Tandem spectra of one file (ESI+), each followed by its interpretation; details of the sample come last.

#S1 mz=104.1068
pic 58.0654 / 18 <C3H8N+ (loss of C2H6O)>,
pic 60.0811 / 190 <C3H10N+ (loss of C2H4O)>,
pic 69.0336 / 27,
pic 69.0700 / 20 <C5H9+ (loss of H2O + NH3)>,
pic 86.0600 / 24,
pic 86.0963 / 250 <C5H12N+ (loss of H2O)>,
pic 87.0439 / 109,
pic 87.0995 / 27,
pic 104.1067 / 1000 <precursor>
Result: The ion is C5H14NO+. Estimated probability 1.00. Retention time: 0.3 min.

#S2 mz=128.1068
pic 57.0340 / 20,
pic 58.0655 / 27,
pic 60.0448 / 145 <C2H6NO+ (loss of C5H8)>,
pic 68.9824 / 102,
pic 69.0701 / 453 <C5H9+ (loss of C2H5NO)>,
pic 70.0654 / 40 <C4H8N+ (loss of C3H6O)>,
pic 72.0445 / 191 <C3H6NO+ (loss of C4H8)>,
pic 72.0809 / 44 <C4H10N+ (loss of C3H4O)>,
pic 74.0603 / 30 <C3H8NO+ (loss of C4H6)>,
pic 82.0138 / 99,
pic 82.0651 / 39 <C5H8N+ (loss of C2H6O)>,
pic 83.0604 / 55,
pic 84.0807 / 47 <C5H10N+ (loss of C2H4O)>,
pic 86.0600 / 85 <C4H8NO+ (loss of C3H6)>,
pic 86.0964 / 719 <C5H12N+ (loss of C2H2O)>,
pic 86.9927 / 191,
pic 87.0998 / 16,
pic 100.0242 / 393,
pic 100.0757 / 15,
pic 101.0249 / 44,
pic 105.0032 / 296,
pic 106.0038 / 33,
pic 110.0084 / 63,
pic 110.0600 / 18,
pic 110.0965 / 27,
pic 118.0348 / 118,
pic 123.0138 / 49,
pic 128.1068 / 1000 <precursor>
Result: The ion is C7H14NO+. Estimated probability 0.97. Retention time: 0.3 min.

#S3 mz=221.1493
pic 58.0655 / 21,
pic 70.0653 / 94 <C4H8N+>,
pic 72.0809 / 1000 <C4H10N+>,
pic 73.0842 / 21,
pic 84.0444 / 26,
pic 84.0808 / 35,
pic 86.0964 / 245 <C5H12N+>,
pic 100.0756 / 26,
pic 104.1068 / 116 <C5H14NO+>,
pic 112.0755 / 20,
pic 126.0548 / 61 <C6H8NO2+ (loss of C3H13NO2)>,
pic 126.0911 / 31,
pic 132.0654 / 27,
pic 138.0548 / 91,
pic 142.0861 / 45 <C7H12NO2+ (loss of C2H9NO2)>,
pic 143.1177 / 27,
pic 144.0654 / 31,
pic 144.1018 / 53 <C7H14NO2+ (loss of C2H7NO2)>,
pic 145.0344 / 172,
pic 150.0912 / 23,
pic 163.0450 / 152,
pic 168.1017 / 184 <C9H14NO2+ (loss of 2 H2O + NH3)>,
pic 185.1282 / 99 <C9H17N2O2+ (loss of 2 H2O)>,
pic 186.0763 / 27,
pic 186.1122 / 348 <C9H16NO3+ (loss of H2O + NH3)>,
pic 203.1388 / 69 <C9H19N2O3+ (loss of H2O)>,
pic 204.1229 / 213 <C9H18NO4+ (loss of NH3)>,
pic 221.1494 / 210 <precursor>
Result: C9H21N2O4+; most likely C9H20N2O4 as [M+H]+. No structure assigned. Likely class: Organooxygen compounds. Estimated probability 0.94. Retention time: 0.3 min.
Structure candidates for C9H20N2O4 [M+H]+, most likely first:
NCCCCNCC(=O)C(O)C(O)CO (in silico) (0.18)
2-(4-aminobutylamino)oxane-3,4,5-triol, NCCCCNC1OCC(O)C(O)C1O (0.07)
none of these (0.75)

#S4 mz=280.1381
pic 55.0546 / 19,
pic 72.0810 / 36,
pic 84.0808 / 66 <C5H10N+>,
pic 85.0283 / 14 <C4H5O2+>,
pic 96.0443 / 17,
pic 97.0283 / 41 <C5H5O2+>,
pic 100.0756 / 61 <C5H10NO+>,
pic 101.0596 / 67,
pic 112.0755 / 105 <C6H10NO+>,
pic 114.0912 / 15 <C6H12NO+>,
pic 118.0861 / 59 <C5H12NO2+>,
pic 127.0389 / 15 <C6H7O3+>,
pic 130.0861 / 134 <C6H12NO2+>,
pic 142.0862 / 42 <C7H12NO2+>,
pic 144.0655 / 16 <C6H10NO3+>,
pic 145.1333 / 25,
pic 150.0914 / 19,
pic 178.0862 / 23,
pic 196.0966 / 203 <C10H14NO3+ (loss of CH8O4)>,
pic 208.0968 / 41 <C11H14NO3+ (loss of H8O4)>,
pic 216.1230 / 60 <C10H18NO4+ (loss of CH2O2 + H2O)>,
pic 225.1500 / 33,
pic 226.1071 / 39 <C11H16NO4+ (loss of 3 H2O)>,
pic 234.1333 / 16,
pic 244.1176 / 218 <C11H18NO5+ (loss of 2 H2O)>,
pic 262.1280 / 1000 <C11H20NO6+ (loss of H2O)>,
pic 263.1313 / 62,
pic 280.1383 / 151 <precursor>
Result: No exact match. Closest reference: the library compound, CC(CO)NC(C=O)C(O)C(O)C(O)CO ([M+H]+ 238.1285), shifted by +42.0106 (+C2H2O). So [M+H]+ of C11H21NO7. The link is tentative. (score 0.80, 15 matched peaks). Retention time: 0.3 min.

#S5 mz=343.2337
pic 70.0653 / 164 <C4H8N+>,
pic 72.0810 / 874 <C4H10N+>,
pic 84.0444 / 143 <C4H6NO+>,
pic 84.0808 / 162 <C5H10N+>,
pic 86.0964 / 1000 <C5H12N+>,
pic 87.0916 / 143 <C4H11N2+>,
pic 98.0963 / 205 <C6H12N+>,
pic 111.0916 / 128 <C6H11N2+>,
pic 112.0504 / 183 <C4H6N3O+>,
pic 114.0913 / 172 <C6H12NO+>,
pic 121.0648 / 169 <C8H9O+>,
pic 126.0549 / 439 <C6H8NO2+>,
pic 136.0618 / 184,
pic 141.1384 / 360 <C8H17N2+>,
pic 158.1652 / 203 <C8H20N3+>,
pic 185.1131 / 148,
pic 188.0916 / 281 <C8H14NO4+>,
pic 203.1239 / 130,
pic 213.1078 / 378,
pic 214.0919 / 147,
pic 215.1392 / 135 <C10H19N2O3+>,
pic 216.1232 / 205 <C10H18NO4+>,
pic 232.1025 / 229,
pic 256.1650 / 244 <C12H22N3O3+ (loss of C4H9NO)>,
pic 274.1755 / 685 <C12H24N3O4+ (loss of C4H7N)>,
pic 285.0668 / 136,
pic 298.1966 / 261,
pic 343.2340 / 349 <precursor>
Result: Best ion formula, uncertain: C16H31N4O4+. Estimated probability 0.84. Retention time: 0.3 min.

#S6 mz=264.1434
pic 55.0546 / 19,
pic 84.0808 / 58 <C5H10N+>,
pic 86.0964 / 24,
pic 100.0755 / 65 <C5H10NO+>,
pic 101.0596 / 83,
pic 110.0599 / 18 <C6H8NO+>,
pic 111.0439 / 35 <C6H7O2+>,
pic 112.0755 / 54 <C6H10NO+>,
pic 118.0861 / 18 <C5H12NO2+>,
pic 126.0911 / 17 <C7H12NO+>,
pic 128.0704 / 24,
pic 130.0861 / 59 <C6H12NO2+>,
pic 132.0764 / 18,
pic 136.0756 / 16,
pic 142.0861 / 62 <C7H12NO2+>,
pic 146.0810 / 17,
pic 150.0911 / 15 <C9H12NO+>,
pic 154.0861 / 24 <C8H12NO2+>,
pic 164.1068 / 23 <C10H14NO+>,
pic 186.0583 / 23,
pic 188.0914 / 18 <C8H14NO4+ (loss of C3H8O2)>,
pic 192.1017 / 47 <C11H14NO2+ (loss of H8O4)>,
pic 200.1278 / 53 <C10H18NO3+ (loss of CH2O2 + H2O)>,
pic 210.1123 / 175 <C11H16NO3+ (loss of 3 H2O)>,
pic 228.1228 / 193 <C11H18NO4+ (loss of 2 H2O)>,
pic 246.1332 / 1000 <C11H20NO5+ (loss of H2O)>,
pic 247.1368 / 48,
pic 264.1434 / 71 <precursor>
Result: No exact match. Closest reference: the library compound, CC(CO)NC(C=O)C(O)C(O)C(O)CO ([M+H]+ 238.1285), shifted by +26.0157 (+C2H2). That gives C11H21NO6 ([M+H]+). Suggests C2H2 more (two carbons and a double bond). The link is tentative. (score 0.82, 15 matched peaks). Retention time: 0.4 min.

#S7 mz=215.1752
pic 60.0447 / 22 <C2H6NO+>,
pic 69.0701 / 21 <C5H9+>,
pic 70.0653 / 43 <C4H8N+>,
pic 72.0445 / 66 <C3H6NO+>,
pic 72.0809 / 69 <C4H10N+>,
pic 84.0807 / 269 <C5H10N+>,
pic 86.0600 / 13 <C4H8NO+>,
pic 86.0964 / 258 <C5H12N+>,
pic 88.0756 / 41 <C4H10NO+>,
pic 98.0963 / 9,
pic 112.0757 / 9,
pic 114.0912 / 55 <C6H12NO+>,
pic 114.1024 / 9,
pic 126.0912 / 97 <C7H12NO+ (loss of C4H11NO)>,
pic 128.1068 / 315 <C7H14NO+ (loss of C4H9NO)>,
pic 129.1102 / 11,
pic 138.1275 / 64 <C9H16N+ (loss of C2H7NO2)>,
pic 142.1223 / 14 <C8H16NO+ (loss of C3H7NO)>,
pic 145.1334 / 14 <C7H17N2O+ (loss of C4H6O)>,
pic 153.1020 / 21 <C8H13N2O+ (loss of C3H10O)>,
pic 156.1382 / 122 <C9H18NO+ (loss of C2H5NO)>,
pic 173.1648 / 10,
pic 197.1282 / 15,
pic 197.1646 / 246 <C11H21N2O+ (loss of H2O)>,
pic 198.1122 / 10,
pic 198.1680 / 15,
pic 199.1439 / 9,
pic 215.1752 / 1000 <precursor>
Result: C11H23N2O2+; most likely C11H22N2O2 as [M+H]+. No structure assigned. Estimated probability 0.97. Retention time: 0.4 min.
Structure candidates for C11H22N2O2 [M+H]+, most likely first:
CCCC(=O)NCCCCCNC(C)=O (in silico) (0.09)
CC(=O)NCCCCCNC(C)C(C)=O (in silico) (0.03)
none of these (0.88)

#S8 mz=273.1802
pic 69.0701 / 25,
pic 70.0653 / 78 <C4H8N+>,
pic 72.0445 / 42 <C3H6NO+>,
pic 72.0809 / 42 <C4H10N+>,
pic 84.0808 / 112 <C5H10N+>,
pic 86.0964 / 214 <C5H12N+>,
pic 95.0490 / 85 <C6H7O+>,
pic 98.0963 / 26,
pic 110.0599 / 94 <C6H8NO+>,
pic 114.0912 / 34,
pic 121.0646 / 53 <C8H9O+>,
pic 126.0548 / 30,
pic 126.0912 / 63 <C7H12NO+>,
pic 128.1068 / 226 <C7H14NO+>,
pic 135.0437 / 24,
pic 140.0816 / 28,
pic 145.1334 / 109 <C7H17N2O+>,
pic 157.1334 / 22,
pic 164.1068 / 31,
pic 178.1225 / 237 <C11H16NO+ (loss of C2H9NO3)>,
pic 195.1489 / 33,
pic 211.1077 / 26,
pic 211.1439 / 37,
pic 237.1595 / 1000 <C13H21N2O2+ (loss of 2 H2O)>,
pic 238.1628 / 58,
pic 255.1336 / 37,
pic 255.1699 / 36,
pic 273.1801 / 118 <precursor>
Result: C13H25N2O4+; most likely C13H24N2O4 as [M+H]+. No structure assigned. Estimated probability 0.95. Retention time: 0.4 min.

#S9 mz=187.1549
pic 55.0546 / 44 <C4H7+>,
pic 70.0653 / 48 <C4H8N+>,
pic 72.0809 / 232 <C4H10N+>,
pic 84.0807 / 72 <C5H10N+>,
pic 86.0600 / 166 <C4H8NO+>,
pic 86.0964 / 404 <C5H12N+>,
pic 87.0440 / 49,
pic 88.0756 / 123 <C4H10NO+ (loss of C4H9N3)>,
pic 98.0599 / 70 <C5H8NO+ (loss of C3H11N3)>,
pic 100.0755 / 160 <C5H10NO+ (loss of C3H9N3)>,
pic 101.0596 / 105,
pic 114.0912 / 44 <C6H12NO+ (loss of C2H7N3)>,
pic 114.1025 / 92 <C5H12N3+ (loss of C3H7NO)>,
pic 115.0864 / 121 <C5H11N2O+ (loss of C3H8N2)>,
pic 126.0549 / 44,
pic 126.0911 / 53 <C7H12NO+ (loss of CH7N3)>,
pic 127.1228 / 406 <C7H15N2+ (loss of CH4N2O)>,
pic 128.1068 / 1000 <C7H14NO+ (loss of CH5N3)>,
pic 129.1103 / 40,
pic 142.1225 / 359,
pic 143.1176 / 40,
pic 145.1333 / 65 <C7H17N2O+ (loss of CH2N2)>,
pic 152.1068 / 86,
pic 170.1169 / 162,
pic 170.1289 / 582 <C8H16N3O+ (loss of NH3)>,
pic 170.1538 / 61,
pic 171.1492 / 68,
pic 187.1552 / 741 <precursor>
Result: C8H19N4O+; most likely C8H18N4O as [M+H]+. No structure assigned. Estimated probability 0.93. Retention time: 0.4 min.
Structure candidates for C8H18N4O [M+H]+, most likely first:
C3:0 Agmatine, CCC(=O)NCCCCNC(=N)N (0.36)
CC(=O)CNCCCCNC(=N)N (0.12)
CCC(=O)NC(=N)NCCCCN (in silico) (0.04)
none of these (0.48)

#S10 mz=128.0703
pic 55.0546 / 108 <C4H7+ (loss of C2H3NO2)>,
pic 57.0339 / 326 <C3H5O+ (loss of C3H5NO)>,
pic 58.0655 / 292 <C3H8N+ (loss of C3H2O2)>,
pic 67.0419 / 106,
pic 68.9824 / 175,
pic 69.0701 / 114 <C5H9+ (loss of CHNO2)>,
pic 72.0446 / 409 <C3H6NO+ (loss of C3H4O)>,
pic 72.0809 / 131 <C4H10N+ (loss of C2O2)>,
pic 82.0138 / 190,
pic 82.0652 / 772 <C5H8N+ (loss of CH2O2)>,
pic 83.0491 / 233 <C5H7O+ (loss of CH3NO)>,
pic 84.0444 / 141 <C4H6NO+ (loss of C2H4O)>,
pic 86.0600 / 553 <C4H8NO+ (loss of C2H2O)>,
pic 86.0963 / 156,
pic 86.9926 / 328,
pic 97.0759 / 102,
pic 100.0242 / 882,
pic 100.0755 / 286 <C5H10NO+ (loss of CO)>,
pic 101.0596 / 139 <C5H9O2+ (loss of HCN)>,
pic 105.0032 / 728,
pic 110.0085 / 114,
pic 110.0235 / 390,
pic 110.0599 / 1000 <C6H8NO+ (loss of H2O)>,
pic 111.0439 / 414 <C6H7O2+ (loss of NH3)>,
pic 116.0629 / 193,
pic 118.0347 / 333,
pic 123.0137 / 121,
pic 128.0703 / 894 <precursor>
Result: The ion is C6H10NO2+. Estimated probability 0.99. Retention time: 0.4 min.

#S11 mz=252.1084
pic 70.0653 / 40 <C4H8N+>,
pic 71.0493 / 26,
pic 72.0809 / 505 <C4H10N+>,
pic 73.0843 / 36,
pic 84.0807 / 52 <C5H10N+>,
pic 86.0964 / 48,
pic 89.1071 / 21,
pic 99.0439 / 23,
pic 111.0439 / 21,
pic 113.0595 / 51 <C6H9O2+>,
pic 114.0911 / 19,
pic 117.0545 / 60 <C5H9O3+>,
pic 121.0646 / 65,
pic 126.0548 / 20,
pic 127.0583 / 18,
pic 135.0676 / 28,
pic 136.0616 / 1000 <C5H6N5+>,
pic 137.0456 / 340 <C5H5N4O+>,
pic 162.0770 / 44 <C7H8N5+ (loss of C3H6O3)>,
pic 198.1122 / 150,
pic 199.1158 / 26,
pic 206.1178 / 54,
pic 215.1389 / 83,
pic 216.1231 / 139,
pic 217.1262 / 26,
pic 233.1491 / 59,
pic 234.1324 / 32,
pic 252.1069 / 21 <precursor>
Result: C10H14N5O3+; most likely C10H13N5O3 as [M+H]+. No structure assigned. Estimated probability 0.90. Retention time: 0.4 min.
Structure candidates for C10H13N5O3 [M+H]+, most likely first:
cordycepin, Nc1ncnc2c1ncn2C1OC(CO)CC1O (0.26)
Deoxyadenosine, Nc1ncnc2c1ncn2C1CC(O)C(CO)O1 (0.05)
5'-deoxyadenosine, CC1OC(n2cnc3c(N)ncnc32)C(O)C1O (0.03)
none of these (0.66)

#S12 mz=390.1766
pic 72.0809 / 15,
pic 84.0443 / 14,
pic 84.0807 / 38,
pic 86.0963 / 39,
pic 103.1229 / 10,
pic 113.0344 / 11,
pic 117.0544 / 11,
pic 121.0646 / 292 <C8H9O+>,
pic 122.0679 / 16,
pic 126.0548 / 23,
pic 129.1020 / 14,
pic 130.0862 / 13,
pic 137.0456 / 1000 <C5H5N4O+>,
pic 138.0493 / 22,
pic 138.0911 / 120 <C8H12NO+>,
pic 145.1334 / 14,
pic 147.1127 / 11,
pic 187.1439 / 23,
pic 217.1544 / 10
Result: The ion is C18H24N5O5+. Estimated probability 0.93. Retention time: 0.4 min.

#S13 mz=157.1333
pic 58.0655 / 70 <C3H8N+ (loss of C5H9NO)>,
pic 70.0653 / 242 <C4H8N+ (loss of C4H9NO)>,
pic 71.0493 / 36,
pic 72.0809 / 178 <C4H10N+ (loss of C4H7NO)>,
pic 81.0699 / 19,
pic 82.0651 / 35,
pic 85.0760 / 95 <C4H9N2+ (loss of C4H8O)>,
pic 86.0600 / 258 <C4H8NO+ (loss of C4H9N)>,
pic 86.0838 / 722,
pic 88.0756 / 115 <C4H10NO+ (loss of C4H7N)>,
pic 95.0854 / 34,
pic 96.0806 / 329 <C6H10N+ (loss of C2H7NO)>,
pic 97.0759 / 48 <C5H9N2+ (loss of C3H8O)>,
pic 98.0599 / 52 <C5H8NO+ (loss of C3H9N)>,
pic 98.0963 / 238 <C6H12N+ (loss of C2H5NO)>,
pic 100.0756 / 36,
pic 111.0914 / 19,
pic 112.0755 / 86 <C6H10NO+ (loss of C2H7N)>,
pic 112.1118 / 35,
pic 114.0912 / 144 <C6H12NO+ (loss of C2H5N)>,
pic 122.0962 / 205 <C8H12N+ (loss of H2O + NH3)>,
pic 123.0803 / 37,
pic 124.0993 / 272,
pic 137.1071 / 55,
pic 139.1228 / 818 <C8H15N2+ (loss of H2O)>,
pic 140.1068 / 1000 <C8H14NO+ (loss of NH3)>,
pic 141.1104 / 55,
pic 157.1334 / 368 <precursor>
Result: The ion is C8H17N2O+. Estimated probability 0.99. Retention time: 0.4 min.

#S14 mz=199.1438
pic 70.0653 / 38,
pic 72.0809 / 1000 <C4H10N+>,
pic 84.0807 / 36,
pic 86.0964 / 102 <C5H12N+>,
pic 87.0440 / 28,
pic 98.0963 / 23,
pic 100.0755 / 33,
pic 102.0912 / 58 <C5H12NO+ (loss of C5H7NO)>,
pic 112.0756 / 31,
pic 112.1119 / 67 <C7H14N+ (loss of C3H5NO2)>,
pic 126.0912 / 38,
pic 135.0914 / 76 <C8H11N2+ (loss of C2H8O2)>,
pic 139.0863 / 33,
pic 140.0704 / 20,
pic 140.1068 / 43 <C8H14NO+ (loss of C2H5NO)>,
pic 151.0864 / 140 <C8H11N2O+ (loss of C2H8O)>,
pic 154.0861 / 21,
pic 156.0640 / 47,
pic 163.0864 / 88,
pic 164.0704 / 31,
pic 164.1067 / 26,
pic 171.0873 / 129,
pic 181.0971 / 67,
pic 181.1332 / 187 <C10H17N2O+ (loss of H2O)>,
pic 182.0815 / 139,
pic 182.1173 / 629 <C10H16NO2+ (loss of NH3)>,
pic 183.1209 / 29,
pic 199.1439 / 177 <precursor>
Result: The ion is C10H19N2O2+. Estimated probability 0.99. Retention time: 0.4 min.

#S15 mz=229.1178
pic 70.0653 / 216 <C4H8N+>,
pic 72.0809 / 163 <C4H10N+>,
pic 84.0807 / 910 <C5H10N+>,
pic 86.0600 / 133 <C4H8NO+>,
pic 86.0964 / 833 <C5H12N+>,
pic 108.0806 / 101 <C7H10N+>,
pic 116.0704 / 171 <C5H10NO2+>,
pic 122.0836 / 107 <C7H10N2+•>,
pic 123.0916 / 91 <C7H11N2+>,
pic 126.0911 / 253 <C7H12NO+>,
pic 128.1068 / 228 <C7H14NO+>,
pic 135.0914 / 105 <C8H11N2+ (loss of C2H6O4)>,
pic 138.1274 / 112 <C9H16N+ (loss of CHNO4)>,
pic 139.0863 / 222 <C7H11N2O+ (loss of C3H6O3)>,
pic 140.1067 / 121 <C8H14NO+ (loss of C2H3NO3)>,
pic 142.1225 / 353 <C8H16NO+ (loss of C2HNO3)>,
pic 149.0708 / 108 <C8H9N2O+ (loss of C2H8O3)>,
pic 151.0864 / 1000 <C8H11N2O+ (loss of C2H6O3)>,
pic 156.1381 / 220,
pic 165.1020 / 153 <C9H13N2O+ (loss of CH2O2 + H2O)>,
pic 167.1176 / 108 <C9H15N2O+ (loss of CH2O3)>,
pic 171.1489 / 136,
pic 175.0863 / 91 <C10H11N2O+ (loss of 3 H2O)>,
pic 193.0968 / 505 <C10H13N2O2+ (loss of 2 H2O)>,
pic 211.1077 / 177 <C10H15N2O3+ (loss of H2O)>,
pic 211.1455 / 112,
pic 211.1802 / 607,
pic 229.1179 / 561 <precursor>
Result: C10H17N2O4+; most likely C10H16N2O4 as [M+H]+. No structure assigned. Estimated probability 0.97. Retention time: 0.5 min.
Structure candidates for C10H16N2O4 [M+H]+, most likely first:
1-(5,6-dimethylpyrazin-2-yl)butane-1,2,3,4-tetrol, Cc1ncc(C(O)C(O)C(O)CO)nc1C (0.21)
1-(5-ethylpyrazin-2-yl)butane-1,2,3,4-tetrol, CCc1cnc(C(O)C(O)C(O)CO)cn1 (0.14)
CC(=O)c1ncc(C(C)C(O)C(O)CO)[nH]1 (0.06)
none of these (0.59)

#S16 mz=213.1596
pic 69.0701 / 40 <C5H9+>,
pic 72.0810 / 24,
pic 84.0808 / 284 <C5H10N+>,
pic 86.0964 / 1000 <C5H12N+>,
pic 87.0996 / 25,
pic 89.0596 / 238,
pic 90.0629 / 20,
pic 107.0701 / 19,
pic 112.0756 / 18,
pic 128.0705 / 26,
pic 130.0862 / 16,
pic 133.0857 / 87,
pic 136.0993 / 17,
pic 140.1066 / 20,
pic 149.1072 / 62 <C9H13N2+ (loss of C2H8O2)>,
pic 152.0943 / 26,
pic 153.1021 / 96 <C8H13N2O+ (loss of C3H8O)>,
pic 165.1021 / 147 <C9H13N2O+ (loss of C2H8O)>,
pic 170.0797 / 64,
pic 177.1014 / 81,
pic 178.1222 / 19,
pic 185.1030 / 138,
pic 195.1116 / 57,
pic 195.1237 / 47,
pic 196.0961 / 23,
pic 196.1330 / 397 <C11H18NO2+ (loss of NH3)>,
pic 197.1370 / 21,
pic 213.1592 / 208 <precursor>
Result: The ion is C11H21N2O2+. Estimated probability 0.99. Retention time: 0.5 min.

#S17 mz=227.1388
pic 70.0653 / 569 <C4H8N+>,
pic 72.0446 / 102 <C3H6NO+>,
pic 72.0809 / 320 <C4H10N+>,
pic 84.0444 / 241 <C4H6NO+>,
pic 84.0808 / 132 <C5H10N+>,
pic 86.0964 / 174 <C5H12N+>,
pic 87.0440 / 146 <C4H7O2+>,
pic 89.0597 / 70,
pic 98.0964 / 83 <C6H12N+>,
pic 103.0388 / 109 <C4H7O3+>,
pic 110.0964 / 50 <C7H12N+>,
pic 112.0756 / 142 <C6H10NO+>,
pic 112.1119 / 66 <C7H14N+>,
pic 114.0913 / 1000 <C6H12NO+>,
pic 116.0705 / 414 <C5H10NO2+>,
pic 123.0915 / 139 <C7H11N2+>,
pic 126.0435 / 74,
pic 126.0912 / 52 <C7H12NO+>,
pic 141.1021 / 168 <C7H13N2O+ (loss of C4H6O2)>,
pic 155.1177 / 114 <C8H15N2O+ (loss of C3H4O2)>,
pic 163.0971 / 90,
pic 168.1017 / 205 <C9H14NO2+ (loss of C2H5NO)>,
pic 181.0968 / 103 <C9H13N2O2+ (loss of C2H6O)>,
pic 208.1805 / 58,
pic 209.0897 / 74,
pic 209.1281 / 279 <C11H17N2O2+ (loss of H2O)>,
pic 210.1100 / 56,
pic 227.1385 / 763 <precursor>
Result: The ion is C11H19N2O3+. Estimated probability 1.00. Retention time: 0.5 min.

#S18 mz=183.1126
pic 70.0653 / 37 <C4H8N+>,
pic 72.0809 / 330 <C4H10N+>,
pic 72.9373 / 45,
pic 84.0808 / 35 <C5H10N+ (loss of C4H5NO2)>,
pic 84.9597 / 177,
pic 86.0964 / 202 <C5H12N+ (loss of C4H3NO2)>,
pic 87.0440 / 247 <C4H7O2+ (loss of C5H8N2)>,
pic 97.0759 / 827 <C5H9N2+ (loss of C4H6O2)>,
pic 98.0791 / 29,
pic 110.0837 / 82,
pic 111.0916 / 276 <C6H11N2+ (loss of C3H4O2)>,
pic 112.0755 / 60 <C6H10NO+ (loss of C3H5NO)>,
pic 113.9635 / 354,
pic 123.0915 / 44 <C7H11N2+ (loss of C2H4O2)>,
pic 124.0756 / 49 <C7H10NO+ (loss of C2H5NO)>,
pic 131.9741 / 133,
pic 137.1072 / 72 <C8H13N2+ (loss of CH2O2)>,
pic 139.1228 / 39 <C8H15N2+ (loss of CO2)>,
pic 140.1068 / 129 <C8H14NO+ (loss of HNCO)>,
pic 141.9584 / 58,
pic 155.0561 / 28,
pic 156.0330 / 29,
pic 159.9690 / 53,
pic 165.1019 / 175 <C9H13N2O+ (loss of H2O)>,
pic 166.0860 / 28,
pic 166.1223 / 73,
pic 174.0436 / 72,
pic 183.1126 / 1000 <precursor>
Result: The ion is C9H15N2O2+. Estimated probability 0.96. Retention time: 0.5 min.
Structure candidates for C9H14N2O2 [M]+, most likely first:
4-(2,3-dimethylimidazol-3-ium-1-yl)butanoate, Cc1n(CCCC(=O)[O-])cc[n+]1C (0.18)
none of these (0.82)

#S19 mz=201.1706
pic 56.0499 / 39,
pic 60.0560 / 38,
pic 70.0653 / 45 <C4H8N+>,
pic 72.0809 / 205 <C4H10N+>,
pic 84.0808 / 50 <C5H10N+>,
pic 84.9596 / 35,
pic 86.0964 / 99 <C5H12N+>,
pic 97.0759 / 36,
pic 98.0600 / 27,
pic 100.0755 / 93 <C5H10NO+>,
pic 102.0548 / 66,
pic 112.0756 / 85 <C6H10NO+ (loss of C3H11N3)>,
pic 113.0595 / 34,
pic 114.0911 / 76 <C6H12NO+ (loss of C3H9N3)>,
pic 114.1023 / 379 <C5H12N3+ (loss of C4H9NO)>,
pic 115.0864 / 112 <C5H11N2O+ (loss of C4H10N2)>,
pic 139.1227 / 32,
pic 140.1067 / 33,
pic 141.1384 / 313 <C8H17N2+ (loss of CH4N2O)>,
pic 142.1225 / 1000 <C8H16NO+ (loss of CH5N3)>,
pic 143.1269 / 32,
pic 156.1382 / 219,
pic 157.1335 / 40,
pic 158.0811 / 43,
pic 159.1490 / 51 <C8H19N2O+ (loss of CH2N2)>,
pic 184.0976 / 40,
pic 184.1445 / 525 <C9H18N3O+ (loss of NH3)>,
pic 201.1711 / 913 <precursor>
Result: C9H21N4O+; most likely C9H20N4O as [M+H]+. No structure assigned. Estimated probability 0.94. Retention time: 0.6 min.
Structure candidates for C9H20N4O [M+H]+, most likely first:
N-[4-(diaminomethylideneamino)butyl]butanamide, CCCC(=O)NCCCCNC(=N)N (0.20)
none of these (0.80)

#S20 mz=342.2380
pic 70.0653 / 243 <C4H8N+>,
pic 72.0810 / 240 <C4H10N+>,
pic 84.0444 / 234 <C4H6NO+>,
pic 84.0808 / 173 <C5H10N+>,
pic 86.0600 / 98 <C4H8NO+>,
pic 86.0964 / 497 <C5H12N+>,
pic 87.0441 / 89 <C4H7O2+>,
pic 89.0596 / 172,
pic 98.0963 / 113 <C6H12N+>,
pic 103.0388 / 218 <C4H7O3+>,
pic 111.0914 / 189 <C6H11N2+>,
pic 114.0912 / 93 <C6H12NO+>,
pic 126.0548 / 495 <C6H8NO2+>,
pic 128.1069 / 111 <C7H14NO+>,
pic 133.0857 / 99,
pic 139.1228 / 275 <C8H15N2+>,
pic 140.1068 / 262 <C8H14NO+>,
pic 157.1335 / 1000 <C8H17N2O+>,
pic 171.1490 / 85 <C9H19N2O+>,
pic 178.1224 / 127 <C11H16NO+>,
pic 187.1435 / 95 <C9H19N2O2+>,
pic 195.1122 / 158 <C10H15N2O2+>,
pic 196.1806 / 316 <C11H22N3+>,
pic 214.1437 / 130 <C11H20NO3+>,
pic 250.1908 / 143 <C14H24N3O+ (loss of C3H8O3)>,
pic 297.1535 / 85,
pic 324.2279 / 187 <C17H30N3O3+ (loss of H2O)>,
pic 342.2390 / 812 <precursor>
Result: C17H32N3O4+; most likely C17H31N3O4 as [M+H]+. No structure assigned. Estimated probability 0.84. Retention time: 0.6 min.

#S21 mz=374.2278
pic 70.0653 / 49 <C4H8N+>,
pic 72.0446 / 28,
pic 72.0809 / 49 <C4H10N+>,
pic 84.0445 / 23,
pic 84.0808 / 85 <C5H10N+>,
pic 86.0964 / 445 <C5H12N+>,
pic 87.0996 / 28,
pic 114.0911 / 46 <C6H12NO+>,
pic 128.1069 / 348 <C7H14NO+>,
pic 129.1020 / 56 <C6H13N2O+>,
pic 129.1105 / 37,
pic 131.1177 / 28,
pic 139.0865 / 59 <C7H11N2O+>,
pic 145.1334 / 403 <C7H17N2O+>,
pic 146.1371 / 48,
pic 169.1336 / 44 <C9H17N2O+>,
pic 187.1439 / 1000 <C9H19N2O2+>,
pic 188.1473 / 180,
pic 243.1044 / 23,
pic 250.1910 / 63 <C14H24N3O+>,
pic 266.1857 / 608 <C14H24N3O2+>,
pic 267.1883 / 39,
pic 274.1905 / 35,
pic 296.1962 / 61 <C15H26N3O3+ (loss of C2H6O3)>,
pic 320.1960 / 60 <C17H26N3O3+ (loss of 3 H2O)>,
pic 338.2068 / 66 <C17H28N3O4+ (loss of 2 H2O)>,
pic 356.2182 / 246 <C17H30N3O5+ (loss of H2O)>,
pic 374.2286 / 204 <precursor>
Result: The ion is C17H32N3O6+. Estimated probability 0.99. Retention time: 0.6 min.

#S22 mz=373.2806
pic 70.0653 / 13,
pic 72.0445 / 11,
pic 72.0810 / 14,
pic 84.0807 / 13,
pic 86.0964 / 244 <C5H12N+>,
pic 114.0912 / 16,
pic 128.1069 / 272 <C7H14NO+>,
pic 131.1178 / 14,
pic 145.1334 / 333 <C7H17N2O+>,
pic 146.1370 / 11,
pic 169.1334 / 39,
pic 187.1439 / 1000 <C9H19N2O2+>,
pic 188.1473 / 42,
pic 266.1857 / 52,
pic 356.2185 / 23
Result: The ion is C18H37N4O4+. Estimated probability 1.00. Retention time: 0.6 min.

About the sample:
Organism or sample type: Homo sapiens
Instrument: Q Exactive
Study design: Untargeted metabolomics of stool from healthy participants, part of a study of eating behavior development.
Material: stool
Extract: ethanol-water (9:1)
Clinical group: healthy
Method: C18 RP-UHPLC, Q Exactive, positive mode
Data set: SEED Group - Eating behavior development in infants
